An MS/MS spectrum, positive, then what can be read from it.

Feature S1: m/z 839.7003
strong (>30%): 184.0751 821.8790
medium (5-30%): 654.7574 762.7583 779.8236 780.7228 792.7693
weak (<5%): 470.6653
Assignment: Fragments are those of a sphingomyelin. Mass fits SM 44:3;O2, C49H95N2O6P, as [M+H]+. Only the total of carbons and double bonds is known. tR 3704 s.
Assigned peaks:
- m/z 184.0751 C12H10NO+

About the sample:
Sample origin: Homo sapiens
Mass spectrometer: LTQ Orbitrap Velos
Sample: treatment: mock infection (control); material: primary lung fibroblasts; method: lipidomics LC-MS/MS, HSST3 column, positive mode; time: 0 h
Study: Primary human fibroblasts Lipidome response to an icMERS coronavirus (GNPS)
